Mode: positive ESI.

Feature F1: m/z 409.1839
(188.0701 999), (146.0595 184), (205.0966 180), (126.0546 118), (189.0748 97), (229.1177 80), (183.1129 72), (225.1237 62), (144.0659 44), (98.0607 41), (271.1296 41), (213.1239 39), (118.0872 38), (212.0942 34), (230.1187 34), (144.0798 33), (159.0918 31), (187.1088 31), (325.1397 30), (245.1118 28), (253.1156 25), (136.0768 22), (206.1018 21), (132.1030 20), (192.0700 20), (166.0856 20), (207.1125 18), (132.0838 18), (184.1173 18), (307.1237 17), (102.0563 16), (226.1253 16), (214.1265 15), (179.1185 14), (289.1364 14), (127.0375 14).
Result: Formula C11H12N2O2, ion [2M+H]+. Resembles Tryptophan (NC(Cc1c[nH]c2ccccc12)C(=O)O) but not peak for peak; possibly an isomer. Observed at 66 s.
Peaks:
  205.0966 C11H13N2O2+
  188.0701 C11H10NO2+
  159.0918 C10H11N2+
  146.0595 C9H8NO+
  144.0798 C10H10N+

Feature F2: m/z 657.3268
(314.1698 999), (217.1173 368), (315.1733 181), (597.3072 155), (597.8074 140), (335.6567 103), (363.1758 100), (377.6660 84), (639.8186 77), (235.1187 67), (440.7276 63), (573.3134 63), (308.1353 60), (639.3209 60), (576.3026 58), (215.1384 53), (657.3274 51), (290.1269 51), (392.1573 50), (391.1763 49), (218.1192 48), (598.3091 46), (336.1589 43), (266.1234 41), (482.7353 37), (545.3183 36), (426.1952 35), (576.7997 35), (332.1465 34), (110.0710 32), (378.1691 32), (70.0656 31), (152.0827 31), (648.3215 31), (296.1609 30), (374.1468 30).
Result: Unassigned. Observed at 132 s.

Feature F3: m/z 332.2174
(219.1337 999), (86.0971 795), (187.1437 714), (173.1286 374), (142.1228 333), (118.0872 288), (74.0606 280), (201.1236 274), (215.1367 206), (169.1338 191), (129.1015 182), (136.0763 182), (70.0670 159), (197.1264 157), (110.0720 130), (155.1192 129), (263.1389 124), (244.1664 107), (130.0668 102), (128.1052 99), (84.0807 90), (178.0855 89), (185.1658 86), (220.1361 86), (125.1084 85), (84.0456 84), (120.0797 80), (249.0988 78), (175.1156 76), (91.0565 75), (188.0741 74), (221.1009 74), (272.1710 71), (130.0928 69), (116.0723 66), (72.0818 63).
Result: Likely formula C15H29N3O5 ([M+H]+, ion C15H30N3O5+). Observed at 135 s.
Structure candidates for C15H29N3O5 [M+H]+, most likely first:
  Leu-Thr-Val, CC(C)CC(N)C(=O)NC(C(=O)NC(C(=O)O)C(C)C)C(C)O (0.07)
  Ile-Thr-Val, CCC(C)C(N)C(=O)NC(C(=O)NC(C(=O)O)C(C)C)C(C)O (0.05)
  something else (0.88)
Peaks:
  219.1337 C9H19N2O4+
  201.1236 C9H17N2O3+
  187.1437 C9H19N2O2+
  178.0855 C10H12NO2+
  173.1286 C8H17N2O2+
  169.1338 C9H17N2O+
  142.1228 C8H16NO+
  136.0763 C8H10NO+
  129.1015 C6H13N2O+
  120.0797 C8H10N+
  110.0720 C5H8N3+
  86.0971 C5H12N+
  84.0807 C5H10N+
  74.0606 C3H8NO+

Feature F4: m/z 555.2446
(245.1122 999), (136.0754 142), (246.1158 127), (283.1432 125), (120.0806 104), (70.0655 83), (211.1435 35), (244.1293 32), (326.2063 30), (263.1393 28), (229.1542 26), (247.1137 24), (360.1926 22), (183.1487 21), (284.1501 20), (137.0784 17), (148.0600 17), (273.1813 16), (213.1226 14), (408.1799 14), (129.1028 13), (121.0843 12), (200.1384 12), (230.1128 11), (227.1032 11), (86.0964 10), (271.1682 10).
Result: Composition C28H35N4O8+; not identified further. Class: Polypeptides. Observed at 152 s.
Peaks:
  283.1432 C17H19N2O2+
  245.1122 C10H17N2O5+
  136.0754 C8H10NO+
  120.0806 C8H10N+
  70.0655 C4H8N+

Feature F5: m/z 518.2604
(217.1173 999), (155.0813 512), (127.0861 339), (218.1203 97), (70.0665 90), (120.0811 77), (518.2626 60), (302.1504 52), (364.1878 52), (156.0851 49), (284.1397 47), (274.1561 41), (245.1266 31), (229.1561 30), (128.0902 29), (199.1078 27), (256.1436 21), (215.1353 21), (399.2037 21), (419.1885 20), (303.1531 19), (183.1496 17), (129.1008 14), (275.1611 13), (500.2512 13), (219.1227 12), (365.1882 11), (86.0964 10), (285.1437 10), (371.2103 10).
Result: Likely formula C25H35N5O7 ([M+H]+, ion C25H36N5O7+). Class: Polypeptides. Observed at 156 s.
Structure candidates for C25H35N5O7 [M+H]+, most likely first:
  CC(O)C(NC(=O)C1CCCN1C(=O)C(Cc1ccccc1)NC(=O)C1CCCN1C(=O)CN)C(=O)O (in silico) (0.19)
  CC(O)C(NC(=O)C(Cc1ccccc1)NC(=O)C1CCCN1C(=O)CN)C(=O)N1CCCC1C(=O)O (in silico) (0.03)
  something else (0.78)
Peaks:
  518.2626 C25H36N5O7+ (precursor)
  302.1504 C16H20N3O3+
  284.1397 C16H18N3O2+
  217.1173 C9H17N2O4+
  155.0813 C7H11N2O2+
  127.0861 C6H11N2O+
  120.0811 C8H10N+

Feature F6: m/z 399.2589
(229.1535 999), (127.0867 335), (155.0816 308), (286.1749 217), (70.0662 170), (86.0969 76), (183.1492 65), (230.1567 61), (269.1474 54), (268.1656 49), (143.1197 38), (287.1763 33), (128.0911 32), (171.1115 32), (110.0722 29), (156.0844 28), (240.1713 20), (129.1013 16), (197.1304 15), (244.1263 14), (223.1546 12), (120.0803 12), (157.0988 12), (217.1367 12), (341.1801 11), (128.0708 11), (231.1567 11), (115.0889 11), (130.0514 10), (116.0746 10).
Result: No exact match. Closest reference: diprotin A, CCC(C)C(N)C(=O)N1CCCC1C(=O)NC(C(=O)O)C(C)CC ([M+H]+ 342.2387), shifted by +57.0215 (+C2H3NO). (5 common, 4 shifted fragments) Likely C19H34N4O5, observed as [M+H]+. The scaffold is a hypothesis. Observed at 166 s.
Peaks:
  286.1749 C13H24N3O4+
  268.1656 C13H22N3O3+
  229.1535 C11H21N2O3+
  183.1492 C10H19N2O+
  155.0816 C7H11N2O2+
  129.1013 C6H13N2O+
  127.0867 C6H11N2O+
  86.0969 C5H12N+

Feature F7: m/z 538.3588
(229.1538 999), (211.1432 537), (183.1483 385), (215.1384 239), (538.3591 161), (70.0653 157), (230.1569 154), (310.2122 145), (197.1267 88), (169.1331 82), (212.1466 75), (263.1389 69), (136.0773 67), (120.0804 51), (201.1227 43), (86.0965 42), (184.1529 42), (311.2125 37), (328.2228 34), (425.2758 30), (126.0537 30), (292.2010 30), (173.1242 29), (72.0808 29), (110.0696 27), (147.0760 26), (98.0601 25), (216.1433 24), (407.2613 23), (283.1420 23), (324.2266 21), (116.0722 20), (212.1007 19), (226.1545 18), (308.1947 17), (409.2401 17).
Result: Likely formula C27H47N5O6 ([M+H]+, ion C27H48N5O6+). Observed at 197 s.
Peaks:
  538.3591 C27H48N5O6+ (precursor)
  310.2122 C16H28N3O3+
  263.1389 C14H19N2O3+
  229.1538 C11H21N2O3+
  215.1384 C10H19N2O3+
  211.1432 C11H19N2O2+
  201.1227 C9H17N2O3+
  183.1483 C10H19N2O+
  169.1331 C9H17N2O+
  120.0804 C8H10N+
  86.0965 C5H12N+
  70.0653 C4H8N+

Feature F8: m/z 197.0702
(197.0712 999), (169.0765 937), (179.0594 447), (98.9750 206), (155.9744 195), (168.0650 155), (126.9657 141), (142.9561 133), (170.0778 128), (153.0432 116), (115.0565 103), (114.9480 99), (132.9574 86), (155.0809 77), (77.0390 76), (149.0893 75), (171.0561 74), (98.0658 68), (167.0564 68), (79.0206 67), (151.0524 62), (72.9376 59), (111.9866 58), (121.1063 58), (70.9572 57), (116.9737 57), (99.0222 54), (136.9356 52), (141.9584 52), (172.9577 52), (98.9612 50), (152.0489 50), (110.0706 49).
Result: Likely formula C12H8N2O ([M+H]+, ion C12H9N2O+). Observed at 314 s.
Peaks:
  197.0712 C12H9N2O+ (precursor)
  179.0594 C12H7N2+ (H2O lost)
  169.0765 C11H9N2+ (CO lost)
  152.0489 C11H6N+ (CH3NO lost)
  77.0390 C6H5+

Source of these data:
MS platform: impact
Preparation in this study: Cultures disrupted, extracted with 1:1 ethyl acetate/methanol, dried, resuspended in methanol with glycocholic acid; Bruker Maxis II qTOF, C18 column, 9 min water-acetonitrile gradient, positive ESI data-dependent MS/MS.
Run type: medium control
Setting: static 24-well plate, 37 C
Time: 72 h
Medium: LB
Study: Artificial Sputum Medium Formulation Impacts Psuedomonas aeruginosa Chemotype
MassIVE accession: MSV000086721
